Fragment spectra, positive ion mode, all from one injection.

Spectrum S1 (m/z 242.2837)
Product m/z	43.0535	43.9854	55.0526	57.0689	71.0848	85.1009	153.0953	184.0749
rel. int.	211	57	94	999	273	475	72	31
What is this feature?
The ion is C16H36N+. Likely class: Organonitrogen compounds. Eluted at 277 s.
Peak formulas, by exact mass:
85.1009 C6H13+
71.0848 C5H11+
57.0689 C4H9+
43.0535 C3H7+

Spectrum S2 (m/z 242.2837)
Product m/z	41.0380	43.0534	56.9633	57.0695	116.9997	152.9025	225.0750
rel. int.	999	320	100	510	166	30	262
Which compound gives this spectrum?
The ion is C16H36N+. Likely class: Organonitrogen compounds. Eluted at 278 s.
Peak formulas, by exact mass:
57.0695 C4H9+
43.0534 C3H7+
41.0380 C3H5+

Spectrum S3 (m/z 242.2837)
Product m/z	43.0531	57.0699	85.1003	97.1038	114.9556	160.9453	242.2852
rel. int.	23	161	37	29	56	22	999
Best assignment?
The ion is C16H36N+. Eluted at 288 s.
Peak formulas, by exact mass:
242.2852 precursor
85.1003 C6H13+
57.0699 C4H9+
43.0531 C3H7+

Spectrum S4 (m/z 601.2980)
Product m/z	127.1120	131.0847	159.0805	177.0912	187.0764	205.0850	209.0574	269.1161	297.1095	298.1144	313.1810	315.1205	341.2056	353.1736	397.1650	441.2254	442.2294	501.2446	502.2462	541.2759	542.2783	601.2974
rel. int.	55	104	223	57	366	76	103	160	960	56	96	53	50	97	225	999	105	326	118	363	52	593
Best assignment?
C31H46NaO10+; most likely C31H46O10 as [M+Na]+. No structure assigned. Likely class: Carboxylic acids and derivatives. Eluted at 288 s.
Structure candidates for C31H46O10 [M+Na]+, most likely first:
7% CC=C(C)C(=O)OC1C(C)=C2C(C1OC(=O)CCCCCCC)C(C)(OC(C)=O)CC(C)C1(O)C2OC(=O)C1(C)O
5% CC=C(C)C(=O)OC1C(C)=C2C(C1OC(=O)CCCCCCC)C(C)(OC(C)=O)CC(O)C1(O)C2OC(=O)C1(C)C
88% other
Peak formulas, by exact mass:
601.2974 precursor
541.2759 C29H42NaO8+
341.2056 C20H30NaO3+
313.1810 C20H25O3+
209.0574 C12H10NaO2+
205.0850 C12H13O3+
177.0912 C11H13O2+
159.0805 C11H11O+
131.0847 C10H11+
127.1120 C8H15O+

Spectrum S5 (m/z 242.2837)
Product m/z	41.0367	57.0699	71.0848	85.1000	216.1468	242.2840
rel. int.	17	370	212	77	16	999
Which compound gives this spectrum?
The ion is C16H36N+. Eluted at 295 s.
Peak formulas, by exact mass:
242.2840 precursor
85.1000 C6H13+
71.0848 C5H11+
57.0699 C4H9+

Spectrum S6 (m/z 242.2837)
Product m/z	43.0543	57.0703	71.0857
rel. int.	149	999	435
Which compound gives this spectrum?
The ion is C16H36N+. Likely class: Organonitrogen compounds. Eluted at 304 s.
Peak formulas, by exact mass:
71.0857 C5H11+
57.0703 C4H9+
43.0543 C3H7+

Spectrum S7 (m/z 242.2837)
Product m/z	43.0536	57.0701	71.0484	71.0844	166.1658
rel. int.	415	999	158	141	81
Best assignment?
The ion is C16H36N+. Likely class: Organonitrogen compounds. Eluted at 306 s.
Peak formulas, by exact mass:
71.0844 C5H11+
57.0701 C4H9+
43.0536 C3H7+

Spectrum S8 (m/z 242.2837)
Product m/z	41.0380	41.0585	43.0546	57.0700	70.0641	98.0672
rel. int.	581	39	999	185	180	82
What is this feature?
The ion is C16H36N+. Likely class: Organonitrogen compounds. Eluted at 306 s.
Peak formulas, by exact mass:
57.0700 C4H9+
43.0546 C3H7+
41.0380 C3H5+

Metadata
Source: Thapsia garganica
Preparation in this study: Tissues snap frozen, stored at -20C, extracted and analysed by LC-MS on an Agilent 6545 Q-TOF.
Study: Thapsia Chemical Defense
